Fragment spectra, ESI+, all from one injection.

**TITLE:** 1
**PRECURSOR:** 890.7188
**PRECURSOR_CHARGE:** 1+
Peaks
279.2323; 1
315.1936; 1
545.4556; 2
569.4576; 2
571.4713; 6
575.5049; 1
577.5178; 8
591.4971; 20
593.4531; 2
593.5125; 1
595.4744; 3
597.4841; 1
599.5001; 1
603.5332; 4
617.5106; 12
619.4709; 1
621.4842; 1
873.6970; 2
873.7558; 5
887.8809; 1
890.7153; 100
Fragment formulas: 591.4971 C37H67O5+, 577.5178 C37H69O4+, 571.4713 C37H63O4+. Level 4: C57H92O6 | [M+NH4]+. Retention 9.5 min.

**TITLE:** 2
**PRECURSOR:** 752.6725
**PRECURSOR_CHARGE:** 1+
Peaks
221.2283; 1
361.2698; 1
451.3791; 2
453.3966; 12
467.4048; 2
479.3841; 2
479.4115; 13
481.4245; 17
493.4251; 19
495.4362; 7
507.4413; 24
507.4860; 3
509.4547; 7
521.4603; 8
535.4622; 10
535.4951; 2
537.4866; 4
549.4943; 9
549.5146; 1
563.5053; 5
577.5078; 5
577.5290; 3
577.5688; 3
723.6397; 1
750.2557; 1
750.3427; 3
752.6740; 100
Ion formula C46H90NO6+; adduct and structure open. Likely class: Glycerolipids. Retention 9.6 min.

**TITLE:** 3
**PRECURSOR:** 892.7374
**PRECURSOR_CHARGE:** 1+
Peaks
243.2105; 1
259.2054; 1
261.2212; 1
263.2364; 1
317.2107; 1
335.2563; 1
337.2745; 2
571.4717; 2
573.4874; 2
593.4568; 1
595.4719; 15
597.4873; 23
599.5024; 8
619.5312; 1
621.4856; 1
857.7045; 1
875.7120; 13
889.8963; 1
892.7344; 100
Assigned ions: 875.7120 C57H95O6+, 597.4873 C39H65O4+, 595.4719 C39H63O4+. Level 3: TG 54:8 | C57H94O6 | [M+NH4]+. Retention 9.7 min.

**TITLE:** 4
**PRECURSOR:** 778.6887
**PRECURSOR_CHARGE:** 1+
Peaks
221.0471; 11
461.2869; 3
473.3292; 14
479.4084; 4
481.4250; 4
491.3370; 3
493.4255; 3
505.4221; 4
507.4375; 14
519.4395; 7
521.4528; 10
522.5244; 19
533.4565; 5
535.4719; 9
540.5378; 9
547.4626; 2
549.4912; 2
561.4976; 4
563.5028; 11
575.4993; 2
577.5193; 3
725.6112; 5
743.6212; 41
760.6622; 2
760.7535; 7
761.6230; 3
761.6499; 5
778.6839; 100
Assigned ions: 563.5028 C36H67O4+, 540.5378 C34H70NO3+, 535.4719 C34H63O4+, 522.5244 C34H68NO2+. Level 4: C48H92NO6+. Retention 9.7 min.

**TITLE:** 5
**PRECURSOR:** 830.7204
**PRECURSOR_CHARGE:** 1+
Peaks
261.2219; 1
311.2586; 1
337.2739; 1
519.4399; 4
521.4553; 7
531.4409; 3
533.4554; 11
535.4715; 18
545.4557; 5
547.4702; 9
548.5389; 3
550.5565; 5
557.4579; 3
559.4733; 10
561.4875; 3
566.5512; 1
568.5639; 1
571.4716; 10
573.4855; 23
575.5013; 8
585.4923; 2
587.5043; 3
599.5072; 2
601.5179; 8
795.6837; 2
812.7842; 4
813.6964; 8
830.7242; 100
triacylglycerol; TG 49:4; C52H92O6; [M+NH4]+. Retention 9.9 min.

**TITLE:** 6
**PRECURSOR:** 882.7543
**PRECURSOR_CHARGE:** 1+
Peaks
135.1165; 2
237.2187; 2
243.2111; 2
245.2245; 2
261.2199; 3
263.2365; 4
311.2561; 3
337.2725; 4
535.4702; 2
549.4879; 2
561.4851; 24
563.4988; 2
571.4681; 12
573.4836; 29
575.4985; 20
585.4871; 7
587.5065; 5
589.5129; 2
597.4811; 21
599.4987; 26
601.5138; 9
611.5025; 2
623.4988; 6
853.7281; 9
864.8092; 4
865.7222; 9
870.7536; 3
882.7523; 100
Level 3: TG 53:6 | C56H96O6 | [M+NH4]+. Retention 10.0 min.

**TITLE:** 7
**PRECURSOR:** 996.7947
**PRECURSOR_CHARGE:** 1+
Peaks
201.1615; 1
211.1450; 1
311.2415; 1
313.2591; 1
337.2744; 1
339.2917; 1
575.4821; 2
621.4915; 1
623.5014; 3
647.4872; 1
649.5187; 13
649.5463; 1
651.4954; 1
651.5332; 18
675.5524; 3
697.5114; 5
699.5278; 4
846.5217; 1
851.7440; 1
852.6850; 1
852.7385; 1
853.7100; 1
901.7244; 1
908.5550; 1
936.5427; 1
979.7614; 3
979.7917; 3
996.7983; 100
Assigned ions: 675.5524 C49H71O+, 651.5332 C43H71O4+, 649.5187 C43H69O4+. Ion formula C65H106NO6+; adduct and structure open. Likely class: Glycerolipids. Retention 10.1 min.

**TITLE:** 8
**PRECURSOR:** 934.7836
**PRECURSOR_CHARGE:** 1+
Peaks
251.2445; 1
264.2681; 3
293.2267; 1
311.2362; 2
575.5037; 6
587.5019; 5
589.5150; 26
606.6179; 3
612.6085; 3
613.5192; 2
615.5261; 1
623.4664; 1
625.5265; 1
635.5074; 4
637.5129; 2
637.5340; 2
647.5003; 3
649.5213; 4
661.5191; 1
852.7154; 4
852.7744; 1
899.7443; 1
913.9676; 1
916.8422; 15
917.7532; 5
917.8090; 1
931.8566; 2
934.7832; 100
Lipid: TG 57:8 (C60H100O6, [M+NH4]+). Retention 10.2 min.

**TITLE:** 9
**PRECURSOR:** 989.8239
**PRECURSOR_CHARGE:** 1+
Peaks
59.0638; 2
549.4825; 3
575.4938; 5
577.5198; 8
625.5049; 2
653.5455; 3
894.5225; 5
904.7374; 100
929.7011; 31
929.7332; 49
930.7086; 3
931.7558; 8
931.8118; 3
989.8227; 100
Ion formula C63H109N2O6+; adduct and structure open. Another ion of the same compound would help confirm this. Retention 10.3 min.

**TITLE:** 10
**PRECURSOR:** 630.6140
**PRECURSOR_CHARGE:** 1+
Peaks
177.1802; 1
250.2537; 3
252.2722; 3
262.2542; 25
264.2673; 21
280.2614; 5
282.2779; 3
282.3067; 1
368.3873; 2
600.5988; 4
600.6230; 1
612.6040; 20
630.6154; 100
Lipid: Cer 42:2;O2 (C42H81NO3, [M+H-H2O]+). Retention 10.3 min.

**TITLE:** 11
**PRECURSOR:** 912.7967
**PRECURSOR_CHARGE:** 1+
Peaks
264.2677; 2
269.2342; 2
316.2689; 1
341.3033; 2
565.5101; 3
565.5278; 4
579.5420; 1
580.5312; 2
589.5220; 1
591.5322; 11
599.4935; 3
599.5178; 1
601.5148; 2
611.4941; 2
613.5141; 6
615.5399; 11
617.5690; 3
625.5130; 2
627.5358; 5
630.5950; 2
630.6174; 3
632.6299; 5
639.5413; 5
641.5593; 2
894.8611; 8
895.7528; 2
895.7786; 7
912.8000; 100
Ion formula C58H106NO6+; adduct and structure open. Likely class: Glycerolipids. Retention 10.5 min.

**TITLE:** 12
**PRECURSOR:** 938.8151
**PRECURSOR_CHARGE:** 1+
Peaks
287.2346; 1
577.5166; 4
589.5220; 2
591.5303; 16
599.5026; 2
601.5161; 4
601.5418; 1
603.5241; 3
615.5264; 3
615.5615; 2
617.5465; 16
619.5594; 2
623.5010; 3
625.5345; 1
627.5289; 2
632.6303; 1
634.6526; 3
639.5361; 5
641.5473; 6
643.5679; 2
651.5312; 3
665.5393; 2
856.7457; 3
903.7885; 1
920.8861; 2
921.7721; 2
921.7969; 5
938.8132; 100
[M+NH4]+ of TG 57:6, C60H104O6 (rule-based lipid annotation). Retention 10.5 min.

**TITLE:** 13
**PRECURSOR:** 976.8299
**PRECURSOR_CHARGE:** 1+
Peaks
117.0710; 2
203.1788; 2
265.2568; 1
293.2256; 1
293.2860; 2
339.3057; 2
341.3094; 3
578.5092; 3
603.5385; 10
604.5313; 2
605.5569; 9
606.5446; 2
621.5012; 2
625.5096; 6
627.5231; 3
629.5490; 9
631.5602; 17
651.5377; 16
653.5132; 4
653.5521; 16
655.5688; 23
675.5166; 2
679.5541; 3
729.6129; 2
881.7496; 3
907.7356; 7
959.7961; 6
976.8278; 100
Assigned ions: 655.5688 C43H75O4+, 653.5521 C43H73O4+. Ion formula C63H110NO6+; adduct and structure open. Likely class: Glycerolipids. Retention 10.6 min.

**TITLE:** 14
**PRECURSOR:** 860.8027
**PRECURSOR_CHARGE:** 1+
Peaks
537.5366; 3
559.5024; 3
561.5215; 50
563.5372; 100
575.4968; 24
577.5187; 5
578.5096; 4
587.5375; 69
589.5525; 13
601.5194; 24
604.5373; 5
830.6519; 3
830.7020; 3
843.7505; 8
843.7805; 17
Main product ions: 843.7805 C55H103O5+, 587.5375 C39H71O3+, 563.5372 C37H71O3+, 561.5215 C37H69O3+. Ion C55H106NO5+, likely [M+NH4]+ of C55H102O5; structure open. Likely class: Glycerolipids. Retention 10.8 min.

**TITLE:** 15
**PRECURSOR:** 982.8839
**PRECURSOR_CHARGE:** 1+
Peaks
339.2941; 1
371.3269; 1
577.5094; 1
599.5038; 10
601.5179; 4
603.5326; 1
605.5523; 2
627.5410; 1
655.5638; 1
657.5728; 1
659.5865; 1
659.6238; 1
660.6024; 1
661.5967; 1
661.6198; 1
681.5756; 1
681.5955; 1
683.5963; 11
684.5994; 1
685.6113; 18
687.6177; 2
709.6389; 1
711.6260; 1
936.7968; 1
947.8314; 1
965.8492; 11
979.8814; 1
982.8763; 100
Ion C63H116NO6+, likely [M+NH4]+ of C63H112O6; structure open. Likely class: Glycerolipids. Retention 10.9 min.

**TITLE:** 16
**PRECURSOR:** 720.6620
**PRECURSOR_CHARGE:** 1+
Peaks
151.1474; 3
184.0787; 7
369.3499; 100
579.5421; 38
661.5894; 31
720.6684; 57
cholesteryl ester; CE 22:3; C49H82O2; [M+NH4]+. Retention 11.1 min.

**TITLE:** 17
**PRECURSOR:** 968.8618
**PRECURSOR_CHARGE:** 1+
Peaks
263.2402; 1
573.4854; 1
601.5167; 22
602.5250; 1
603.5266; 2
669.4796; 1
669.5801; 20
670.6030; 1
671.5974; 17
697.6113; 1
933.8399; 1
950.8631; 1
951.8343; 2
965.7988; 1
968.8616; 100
triacylglycerol; TG 59:5; C62H110O6; [M+NH4]+. Retention 11.1 min.

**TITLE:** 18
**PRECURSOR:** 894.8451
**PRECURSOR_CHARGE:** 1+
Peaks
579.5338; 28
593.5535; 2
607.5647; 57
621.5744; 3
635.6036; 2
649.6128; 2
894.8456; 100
Peaks explained: 607.5647 C39H75O4+, 579.5338 C37H71O4+. [M+NH4]+ of TG 53:0, C56H108O6 (rule-based lipid annotation). Retention 11.2 min.

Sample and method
Organism listed for the study: Homo sapiens/Rattus norvegicus
Sample: method: QTOF positive mode
Project: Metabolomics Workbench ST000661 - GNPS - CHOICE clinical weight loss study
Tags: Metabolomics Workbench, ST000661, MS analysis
